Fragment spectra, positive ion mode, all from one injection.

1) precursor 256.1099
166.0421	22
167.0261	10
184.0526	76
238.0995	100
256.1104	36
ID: [M+H]+ of C13H18ClNO2. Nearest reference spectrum Radafaxine, CC1NC(C)(C)COC1(O)c1cccc(Cl)c1; the fit is partial, so an isomer is as likely. The isomer hydroxybupropion (CC(NC(C)(C)CO)C(=O)c1cccc(Cl)c1) fits about as well. Observed at 3.4 min.
Annotated peaks: 256.1104 precursor | 238.0995 C13H17ClNO+ loss of H2O | 184.0526 C9H11ClNO+ loss of C4H8O | 167.0261 C9H8ClO+ loss of C4H11NO | 166.0421 C9H9ClN+ loss of C4H10O2

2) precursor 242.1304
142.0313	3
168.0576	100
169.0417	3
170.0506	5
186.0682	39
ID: Best structure, with high confidence: threo-Dihydrobupropion, CC(NC(C)(C)C)C(O)c1cccc(Cl)c1 (C13H20ClNO, [M+H]+). Class: Benzene and substituted derivatives. Confidence 0.94. Observed at 3.5 min.
Chance of each structure for C13H20ClNO [M+H]+: threo-Dihydrobupropion, CC(NC(C)(C)C)C(O)c1cccc(Cl)c1, p=0.94 | something else, p=0.06
Annotated peaks: 186.0682 C9H13ClNO+ (*NC(C)C(O)c1cccc(Cl)c1) | 168.0576 C9H11ClN+ loss of C4H10O

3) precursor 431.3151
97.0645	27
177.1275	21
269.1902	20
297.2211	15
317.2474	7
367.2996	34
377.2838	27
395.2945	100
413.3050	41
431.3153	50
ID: [M+H]+ of C27H42O4; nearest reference CC(CCCC(C)C1CCC2C3C(O)CC4=CC(=O)CCC4(C)C3CCC12C)C(=O)O, or a close isomer. Compound class: Lipids and lipid-like molecules / Steroids and steroid derivatives. Observed at 4.4 min.
Annotated peaks: 431.3153 precursor | 413.3050 C27H41O3+ loss of H2O | 395.2945 C27H39O2+ loss of 2 H2O | 377.2838 C27H37O+ loss of 3 H2O | 367.2996 C26H39O+ loss of CH2O2 + H2O | 317.2474 C21H33O2+ loss of C6H10O2 | 297.2211 C21H29O+ loss of C6H14O3 | 269.1902 C19H25O+ loss of C8H18O3 | 177.1275 C12H17O+ | 97.0645 C6H9O+

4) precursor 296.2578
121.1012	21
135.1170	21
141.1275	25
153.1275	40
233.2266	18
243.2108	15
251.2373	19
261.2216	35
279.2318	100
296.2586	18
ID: Composition C18H34NO2+; not identified further. Confidence 0.98. Observed at 5.9 min.
Annotated peaks: 296.2586 precursor | 279.2318 C18H31O2+ loss of NH3 | 261.2216 C18H29O+ loss of H2O + NH3 | 251.2373 C17H31O+ loss of CH3NO | 243.2108 C18H27+ loss of 2 H2O + NH3 | 233.2266 C17H29+ loss of CH5NO2 | 153.1275 C10H17O+ loss of C8H17NO | 141.1275 C9H17O+ loss of C9H17NO | 135.1170 C10H15+ loss of C8H19NO2 | 121.1012 C9H13+ loss of C9H21NO2

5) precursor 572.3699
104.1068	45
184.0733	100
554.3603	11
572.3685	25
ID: LPC 22:4, C30H54NO7P, [M+H]+; lysophosphatidylcholine by its class-specific fragments. Double-bond position and branching are not determined. Observed at 7.6 min.
Annotated peaks: 572.3685 precursor | 554.3603 C30H53NO6P+ loss of H2O | 184.0733 C5H15NO4P+ | 104.1068 C5H14NO+

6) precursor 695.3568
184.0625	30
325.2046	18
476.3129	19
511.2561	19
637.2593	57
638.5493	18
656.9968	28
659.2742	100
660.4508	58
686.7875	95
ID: Unknown. Observed at 7.8 min.

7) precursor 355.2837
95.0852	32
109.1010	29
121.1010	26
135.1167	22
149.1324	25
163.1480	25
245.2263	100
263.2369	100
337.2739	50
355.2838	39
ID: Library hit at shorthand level: MG 18:2 | C21H38O4 | [M+H]+. Observed at 8.6 min.
Annotated peaks: 355.2838 precursor | 337.2739 C21H37O3+ loss of H2O | 263.2369 C18H31O+ loss of C3H8O3 | 245.2263 C18H29+ loss of C3H10O4 | 163.1480 C12H19+ loss of C9H20O4 | 149.1324 C11H17+ | 135.1167 C10H15+ | 121.1010 C9H13+ | 109.1010 C8H13+ | 95.0852 C7H11+

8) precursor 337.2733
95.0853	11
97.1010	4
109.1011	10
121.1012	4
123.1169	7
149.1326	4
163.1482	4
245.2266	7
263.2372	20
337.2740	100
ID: Composition C21H37O3+; not identified further. Confidence 1.00. Observed at 8.6 min.
Annotated peaks: 337.2740 precursor | 263.2372 C18H31O+ loss of C3H6O2 | 245.2266 C18H29+ loss of C3H8O3 | 163.1482 C12H19+ loss of C9H18O3 | 149.1326 C11H17+ loss of C10H20O3 | 123.1169 C9H15+ | 121.1012 C9H13+ | 109.1011 C8H13+ | 97.1010 C7H13+ | 95.0853 C7H11+

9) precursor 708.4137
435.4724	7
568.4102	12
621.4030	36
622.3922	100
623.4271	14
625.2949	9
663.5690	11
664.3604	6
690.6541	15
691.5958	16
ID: Not annotated. Observed at 12.2 min.

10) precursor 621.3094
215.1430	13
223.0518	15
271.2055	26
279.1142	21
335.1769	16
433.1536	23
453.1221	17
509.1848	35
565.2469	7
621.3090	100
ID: Ion C33H51O7P2+, likely [M+H]+ of C33H50O7P2; structure open. Confidence 0.96. Observed at 13.1 min.
Chance of each structure for C33H50O7P2 [M+H]+: CC(C)(C)c1ccc(OP2OCC3(CO2)COP(=O)(Oc2ccc(C(C)(C)C)cc2C(C)(C)C)OC3)c(C(C)(C)C)c1, p=0.30 | CC(C)(C)c1ccc(OP2(=O)OCC3(CO2)COP(=O)(c2ccc(C(C)(C)C)cc2C(C)(C)C)OC3)c(C(C)(C)C)c1 (in silico), p=0.04 | something else, p=0.66
Annotated peaks: 621.3090 precursor | 565.2469 C29H43O7P2+ loss of C4H8 | 509.1848 C25H35O7P2+ loss of C8H16 | 453.1221 C21H27O7P2+ loss of C12H24 | 433.1536 C19H31O7P2+ loss of C14H20 | 335.1769 C19H28O3P+ | 279.1142 C15H20O3P+ | 271.2055 C19H27O+ | 223.0518 C11H12O3P+ | 215.1430 C15H19O+

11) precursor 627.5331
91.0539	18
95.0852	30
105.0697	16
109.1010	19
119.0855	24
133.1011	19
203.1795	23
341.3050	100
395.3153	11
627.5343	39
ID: Composition C41H71O4+; not identified further. Class: Glycerolipids. Confidence 0.96. Observed at 16.9 min.
Annotated peaks: 627.5343 precursor | 395.3153 C24H43O4+ | 341.3050 C21H41O3+ | 203.1795 C15H23+ | 133.1011 C10H13+ | 119.0855 C9H11+ | 109.1010 C8H13+ | 105.0697 C8H9+ | 95.0852 C7H11+ | 91.0539 C7H7+

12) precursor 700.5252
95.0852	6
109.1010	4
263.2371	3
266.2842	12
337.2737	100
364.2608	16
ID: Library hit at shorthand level: PE O-34:3 | C39H74NO7P | [M+H]+. Only the total of carbons and double bonds is known. Observed at 20.3 min.
Annotated peaks: 364.2608 C18H39NO4P+ | 337.2737 C21H37O3+ | 266.2842 C18H36N+ | 263.2371 C18H31O+ | 109.1010 C8H13+ | 95.0852 C7H11+

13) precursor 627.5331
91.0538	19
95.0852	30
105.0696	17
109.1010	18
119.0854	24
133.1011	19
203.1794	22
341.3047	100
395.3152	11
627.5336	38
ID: Composition C41H71O4+; not identified further. Class: Glycerolipids. Confidence 0.96. Observed at 20.9 min.
Annotated peaks: 627.5336 precursor | 395.3152 C24H43O4+ | 341.3047 C21H41O3+ | 203.1794 C15H23+ | 133.1011 C10H13+ | 119.0854 C9H11+ | 109.1010 C8H13+ | 105.0696 C8H9+ | 95.0852 C7H11+ | 91.0538 C7H7+

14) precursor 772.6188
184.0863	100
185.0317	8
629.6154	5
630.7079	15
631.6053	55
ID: Composition C44H87NO7P+; not identified further. Class: Glycerophospholipids. Confidence 0.93. Observed at 21.5 min.

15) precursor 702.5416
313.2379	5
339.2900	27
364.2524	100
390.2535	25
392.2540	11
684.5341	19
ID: Composition C39H77NO7P+; not identified further. Class: Glycerophospholipids. Confidence 0.97. Observed at 21.6 min.
Annotated peaks: 684.5341 C39H75NO6P+ loss of H2O | 339.2900 C21H39O3+ | 313.2379 C18H33O4+

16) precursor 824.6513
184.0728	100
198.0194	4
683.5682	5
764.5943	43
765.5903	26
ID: [M+H]+ of PC O-40:4, C48H90NO7P (rule-based lipid annotation). Observed at 22.9 min.
Annotated peaks: 764.5943 C45H83NO6P+ loss of C3H8O | 184.0728 C5H15NO4P+

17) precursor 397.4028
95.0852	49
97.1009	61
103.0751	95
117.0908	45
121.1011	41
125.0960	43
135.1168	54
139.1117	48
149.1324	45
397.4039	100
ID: Ion formula probably C26H53O2+. Class: Fatty Acyls. Confidence 0.85. Observed at 23.0 min.
Annotated peaks: 397.4039 precursor | 149.1324 C11H17+ | 139.1117 C9H15O+ | 135.1168 C10H15+ | 125.0960 C8H13O+ | 121.1011 C9H13+ | 117.0908 C6H13O2+ | 103.0751 C5H11O2+ | 97.1009 C7H13+ | 95.0852 C7H11+

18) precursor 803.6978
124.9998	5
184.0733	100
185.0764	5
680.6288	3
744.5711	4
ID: sphingomyelin; SM 41:0;O2; C46H95N2O6P; [M+H]+. Observed at 23.9 min.
Annotated peaks: 184.0733 C5H15NO4P+ | 124.9998 C2H6O4P+

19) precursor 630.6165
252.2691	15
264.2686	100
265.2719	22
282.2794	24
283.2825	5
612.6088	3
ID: Composition C42H80NO2+; not identified further. Class: Sphingolipids. Confidence 1.00. Observed at 24.3 min.
Annotated peaks: 282.2794 C18H36NO+ | 264.2686 C18H34N+ | 252.2691 C17H34N+

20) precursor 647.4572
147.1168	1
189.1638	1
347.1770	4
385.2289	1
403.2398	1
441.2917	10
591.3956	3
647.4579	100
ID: Ion C42H64O3P+, likely [M+H]+ of C42H63O3P; structure open. Class: Benzene and substituted derivatives. Confidence 0.96. Observed at 24.6 min.
Chance of each structure for C42H63O3P [M+H]+: Irgafos 168, CC(C)(C)c1ccc(OP(Oc2ccc(C(C)(C)C)cc2C(C)(C)C)Oc2ccc(C(C)(C)C)cc2C(C)(C)C)c(C(C)(C)C)c1, p=0.42 | tris(3,5-ditert-butylphenyl) phosphite, CC(C)(C)c1cc(OP(Oc2cc(C(C)(C)C)cc(C(C)(C)C)c2)Oc2cc(C(C)(C)C)cc(C(C)(C)C)c2)cc(C(C)(C)C)c1, p=0.03 | something else, p=0.55
Annotated peaks: 647.4579 precursor | 591.3956 C38H56O3P+ loss of C4H8 | 403.2398 C24H36O3P+ | 347.1770 C20H28O3P+ | 189.1638 C14H21+ | 147.1168 C11H15+

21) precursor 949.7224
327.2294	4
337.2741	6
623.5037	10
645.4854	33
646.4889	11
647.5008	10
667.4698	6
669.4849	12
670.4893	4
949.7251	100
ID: Ion formula probably C61H98NaO6+. Observed at 26.4 min.
Annotated peaks: 949.7251 precursor | 669.4849 C43H66NaO4+ | 623.5037 C41H67O4+ | 337.2741 C21H37O3+ | 327.2294 C20H32NaO2+

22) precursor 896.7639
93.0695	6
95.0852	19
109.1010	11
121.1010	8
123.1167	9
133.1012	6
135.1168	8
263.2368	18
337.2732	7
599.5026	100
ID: Lipid: TG 54:6 (C57H98O6, [M+NH4]+). Observed at 26.7 min.
Annotated peaks: 599.5026 C39H67O4+ | 337.2732 C21H37O3+ | 263.2368 C18H31O+ | 135.1168 C10H15+ | 133.1012 C10H13+ | 123.1167 C9H15+ | 121.1010 C9H13+ | 109.1010 C8H13+ | 95.0852 C7H11+ | 93.0695 C7H9+

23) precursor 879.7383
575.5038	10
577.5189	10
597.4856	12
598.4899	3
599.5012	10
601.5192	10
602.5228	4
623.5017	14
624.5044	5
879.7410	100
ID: Ion C55H100NaO6+, likely [M+Na]+ of C55H100O6; structure open. Class: Glycerolipids. Confidence 0.99. Observed at 27.6 min.
Annotated peaks: 879.7410 precursor | 623.5017 C39H68NaO4+ | 601.5192 C39H69O4+ | 577.5189 C37H69O4+ | 575.5038 C37H67O4+

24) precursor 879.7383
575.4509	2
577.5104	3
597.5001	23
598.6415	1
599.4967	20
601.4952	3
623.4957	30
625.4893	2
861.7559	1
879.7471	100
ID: Not annotated. Observed at 27.6 min.

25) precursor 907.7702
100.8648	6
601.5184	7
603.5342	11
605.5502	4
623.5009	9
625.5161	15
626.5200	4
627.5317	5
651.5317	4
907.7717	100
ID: Ion C57H104NaO6+, likely [M+Na]+ of C57H104O6; structure open. Class: Glycerolipids. Confidence 0.97. Observed at 28.2 min.
Annotated peaks: 907.7717 precursor | 651.5317 C41H72NaO4+ | 627.5317 C39H72NaO4+ | 625.5161 C39H70NaO4+ | 623.5009 C39H68NaO4+ | 605.5502 C39H73O4+

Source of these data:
Sample origin: Homo sapiens
Study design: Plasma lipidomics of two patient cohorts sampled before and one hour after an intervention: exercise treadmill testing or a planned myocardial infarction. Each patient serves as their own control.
Material: plasma
Extract: modified Folch chloroform/methanol
Method: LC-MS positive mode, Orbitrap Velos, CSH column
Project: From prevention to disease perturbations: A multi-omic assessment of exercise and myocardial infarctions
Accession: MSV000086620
